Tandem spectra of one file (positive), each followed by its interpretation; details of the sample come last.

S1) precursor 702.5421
702.537|1.00 [C39H77NO7P+ precursor]
339.288|0.44 [C21H39O3+]
364.259|0.21 [C18H39NO4P+]
561.522|0.16
311.257|0.16 [C19H35O3+]
392.291|0.08 [C20H43NO4P+]
462.296|0.03
279.266|0.02
684.529|0.02 [C39H75NO6P+]
313.272|0.02 [C19H37O3+]
266.286|0.01 [C18H36N+]
294.312|0.01
438.302|0.01 [C21H45NO6P+]
265.252|0.01 [C18H33O+]
434.265|0.01
Interpretation: [M+H]+ of C39H76NO7P. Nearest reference: PE O-34:2; the fit is partial. Sum composition; the individual chains are not resolved. Class: ether phosphatidylethanolamine. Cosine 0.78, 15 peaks. Observed at 7.3 min.

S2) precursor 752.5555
752.553|1.00 [C43H79NO7P+ precursor]
363.288|0.36 [C23H39O3+]
390.274|0.21 [C20H41NO4P+]
611.533|0.19
361.272|0.04 [C23H37O3+]
486.296|0.03
392.291|0.03 [C20H43NO4P+]
271.240|0.03
734.540|0.02
205.194|0.01
292.299|0.01 [C20H38N+]
464.310|0.01
750.140|0.01
Interpretation: [M+H]+ of C43H78NO7P. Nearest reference: PE O-38:5; the fit is partial. (ether phosphatidylethanolamine). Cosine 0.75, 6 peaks. Observed at 7.3 min.

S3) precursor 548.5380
548.537|1.00 [C36H70NO2+ precursor]
264.269|0.58 [C18H34N+]
236.239|0.15 [C16H30N+]
530.529|0.09 [C36H68NO+]
282.278|0.08 [C18H36NO+]
252.268|0.04 [C17H34N+]
518.528|0.03 [C35H68NO+]
254.249|0.03 [C16H32NO+]
224.235|0.02
Interpretation: Composition C36H70NO2+; not identified further. Likely class: Sphingolipids. Estimated probability 1.00. Observed at 7.5 min.

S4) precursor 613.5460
578.512|1.00 [C36H68NO4+]
613.549|0.38 [C36H73N2O5+ precursor]
341.296|0.31
313.265|0.29 [C21H33N2+]
312.262|0.25
340.293|0.24
342.299|0.18 [C20H40NO3+]
314.268|0.14
596.521|0.12
311.259|0.11 [C19H35O3+]
339.289|0.09 [C21H39O3+]
576.504|0.07
577.507|0.05
Interpretation: Composition C36H73N2O5+; not identified further. Another ion of the same compound would help confirm this. Estimated probability 0.90. Observed at 7.6 min.

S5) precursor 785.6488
644.568|1.00
184.074|0.56 [C5H15NO4P+]
643.563|0.08
356.323|0.04
355.322|0.04
767.640|0.02
623.618|0.02
Interpretation: [M+H]+ of SM 40:2;O2, C45H89N2O6P (rule-based lipid annotation). Sum composition; the individual chains are not resolved. Observed at 7.6 min.

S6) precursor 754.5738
754.569|1.00 [C43H81NO7P+ precursor]
363.289|0.44 [C23H39O3+]
392.292|0.27 [C20H43NO4P+]
613.550|0.20
335.257|0.04
486.295|0.04 [C25H45NO6P+]
420.323|0.03
736.560|0.03
271.242|0.03 [C20H31+]
307.300|0.02 [C21H39O+]
294.315|0.02 [C20H40N+]
205.195|0.02 [C15H25+]
466.327|0.01 [C23H49NO6P+]
695.469|0.01
Interpretation: C43H80NO7P, [M+H]+: PE O-38:4 or an isomer (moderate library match). (ether phosphatidylethanolamine). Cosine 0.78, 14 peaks. Observed at 7.7 min.

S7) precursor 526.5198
526.518|1.00 [C33H68NO3+ precursor]
283.262|0.14 [C18H35O2+]
270.279|0.12 [C17H36NO+]
298.313|0.01 [C19H40NO+]
255.231|0.01 [C16H31O2+]
288.294|0.01
524.839|0.01
327.201|0.01
Interpretation: Composition C33H68NO3+; not identified further. Estimated probability 0.99. Observed at 7.9 min.

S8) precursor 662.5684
627.531|1.00 [C41H71O4+]
339.290|0.85 [C21H39O3+]
645.542|0.74 [C41H73O5+]
662.567|0.62 [C41H76NO5+ precursor]
363.290|0.59 [C23H39O3+]
311.258|0.31 [C19H35O3+]
391.320|0.24 [C25H43O3+]
365.305|0.23 [C23H41O3+]
337.274|0.19 [C21H37O3+]
289.253|0.17 [C20H33O+]
271.242|0.09 [C20H31+]
317.284|0.06 [C22H37O+]
313.273|0.05 [C19H37O3+]
299.274|0.04
121.101|0.03
389.307|0.03
135.117|0.03
553.499|0.03
265.254|0.03
191.180|0.02
Interpretation: Level 3: DG 38:4 | C41H72O5 | [M+NH4]+. Sum composition; the individual chains are not resolved. Observed at 7.9 min.

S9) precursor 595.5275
577.519|1.00 [C37H69O4+]
313.274|0.63 [C19H37O3+]
339.290|0.54 [C21H39O3+]
595.528|0.43 [C37H71O5+ precursor]
265.271|0.13
264.269|0.11
559.565|0.05
239.239|0.03
Interpretation: Best ion formula, uncertain: C37H71O5+. Observed at 8.0 min.

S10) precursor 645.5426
645.542|1.00 [C41H73O5+ precursor]
339.288|0.20 [C21H39O3+]
627.530|0.16
289.252|0.08 [C20H33O+]
553.494|0.04
363.291|0.03 [C23H39O3+]
271.241|0.03 [C20H31+]
205.193|0.01
313.271|0.01
159.117|0.01
191.179|0.01
261.259|0.01
121.102|0.01
643.487|0.01
315.274|0.01
265.253|0.01
535.495|0.01
135.117|0.01
561.494|0.01
247.242|0.01
391.324|0.01
571.493|0.01
628.547|0.01
Interpretation: Likely formula C41H72O5 ([M+H]+, ion C41H73O5+). Likely class: Glycerolipids. Estimated probability 0.99. Observed at 8.0 min.

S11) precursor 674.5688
339.289|1.00 [C21H39O3+]
674.567|0.85 [C42H76NO5+ precursor]
657.543|0.23 [C42H73O5+]
639.535|0.18 [C42H71O4+]
375.287|0.14 [C24H39O3+]
301.253|0.10 [C21H33O+]
325.271|0.07
327.287|0.07
283.243|0.05 [C21H31+]
351.290|0.03
365.306|0.03
353.311|0.02
Interpretation: Head-group and chain ions give diacylglycerol: DG 18:1_21:4, C42H72O5, [M+NH4]+. Double-bond positions are not determined. Observed at 8.0 min.

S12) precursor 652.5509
652.550|1.00 [C39H74NO6+ precursor]
381.298|0.55 [C23H41O4+]
353.267|0.31 [C21H37O4+]
575.498|0.21
617.540|0.17
635.544|0.09
328.294|0.07
327.289|0.05 [C20H39O3+]
547.465|0.05
329.298|0.05
355.283|0.04 [C21H39O4+]
379.287|0.04 [C23H39O4+]
634.626|0.03
314.273|0.03
339.286|0.03
237.220|0.03 [C16H29O+]
340.292|0.03
365.295|0.02
265.255|0.02
378.308|0.02
313.268|0.02
364.292|0.02
135.117|0.02
409.329|0.02
341.292|0.01
616.531|0.01
643.533|0.01
117.055|0.01
326.280|0.01
289.252|0.01
Interpretation: Composition C39H74NO6+; not identified further. Likely class: Glycerolipids. Estimated probability 0.92. Observed at 8.1 min.

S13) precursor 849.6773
849.677|1.00 [C48H95N2NaO6P+ precursor]
790.603|0.24 [C45H86NNaO6P+]
666.611|0.13
708.599|0.05
791.640|0.03
184.074|0.01
Interpretation: [M+Na]+ of SM 43:2;O2, C48H95N2O6P. Estimated probability 0.96. Observed at 8.1 min.

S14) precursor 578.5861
578.579|1.00
266.283|0.35 [C18H36N+]
560.573|0.32 [C38H74NO+]
312.328|0.10 [C20H42NO+]
284.295|0.05 [C18H38NO+]
341.306|0.03
342.304|0.03
265.253|0.02
314.288|0.02
576.669|0.02
95.087|0.02 [C7H11+]
313.271|0.02
165.165|0.02
576.731|0.02
83.087|0.02
294.314|0.02 [C20H40N+]
121.103|0.02
123.120|0.02
268.292|0.01
Interpretation: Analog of Cer 38:0;O2; mass difference -18.0106, -H2O. That gives C38H76NO2+. Treat the relationship as a lead only. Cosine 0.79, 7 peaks. Observed at 8.2 min.

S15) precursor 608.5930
590.585|1.00 [C39H76NO2+]
250.253|0.44 [C17H32N+]
608.593|0.22 [C39H78NO3+ precursor]
572.575|0.11 [C39H74NO+]
268.263|0.06 [C17H34NO+]
264.270|0.06 [C18H34N+]
550.624|0.05
238.252|0.04 [C16H32N+]
236.239|0.04 [C16H30N+]
560.576|0.03
278.281|0.03
Interpretation: Likely formula C39H77NO3 ([M+H]+, ion C39H78NO3+). Likely class: Sphingolipids. Estimated probability 0.99. Observed at 8.2 min.

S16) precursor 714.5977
714.597|1.00 [C45H80NO5+ precursor]
697.571|0.50
679.563|0.25 [C45H75O4+]
339.288|0.23 [C21H39O3+]
391.320|0.20 [C25H43O3+]
632.526|0.10 [C39H70NO5+]
415.321|0.09 [C27H43O3+]
341.293|0.07
337.272|0.07 [C21H37O3+]
393.335|0.06 [C25H45O3+]
363.292|0.05 [C23H39O3+]
520.499|0.03
323.273|0.03 [C24H35+]
365.308|0.03 [C23H41O3+]
417.332|0.02
257.228|0.02 [C19H29+]
289.251|0.02 [C20H33O+]
669.530|0.02
605.524|0.02
343.299|0.02
631.526|0.02
669.574|0.02
243.212|0.02
369.354|0.02
441.339|0.02
299.274|0.02
145.101|0.02
317.281|0.02
313.283|0.02
121.101|0.02
315.279|0.01
217.196|0.01
325.290|0.01
191.176|0.01
131.087|0.01
361.272|0.01
Interpretation: Formula only (level 4): ion C45H80NO5+; adduct uncertain. Observed at 8.3 min.

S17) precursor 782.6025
782.591|1.00
363.289|0.27 [C23H39O3+]
420.322|0.19 [C22H47NO4P+]
641.584|0.10
723.491|0.05
184.072|0.03 [C5H15NO4P+]
599.497|0.03
486.297|0.02 [C25H45NO6P+]
271.243|0.02 [C20H31+]
764.598|0.01 [C45H83NO6P+]
335.330|0.01 [C23H43O+]
322.345|0.01 [C22H44N+]
205.194|0.01
577.515|0.01
335.256|0.01
494.353|0.01
448.357|0.01
146.983|0.01
Interpretation: Composition C45H85NO7P+; not identified further. Likely class: Glycerophospholipids. Estimated probability 0.98. Observed at 8.3 min.

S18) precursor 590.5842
590.584|1.00 [C39H76NO2+ precursor]
250.253|0.23 [C17H32N+]
236.237|0.20 [C16H30N+]
572.576|0.13 [C39H74NO+]
254.249|0.03 [C16H32NO+]
268.263|0.03 [C17H34NO+]
224.235|0.03
238.253|0.03 [C16H32N+]
354.372|0.02 [C23H48NO+]
59.064|0.02
560.568|0.02
264.268|0.02 [C18H34N+]
340.351|0.01
282.280|0.01
588.694|0.01
371.356|0.01
Interpretation: Composition C39H76NO2+; not identified further. Likely class: Sphingolipids. Estimated probability 0.99. Observed at 8.3 min.

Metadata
Source: Homo sapiens
Strain: HepG2
Material: cultured liver cells
Method: positive mode QTOF
Title: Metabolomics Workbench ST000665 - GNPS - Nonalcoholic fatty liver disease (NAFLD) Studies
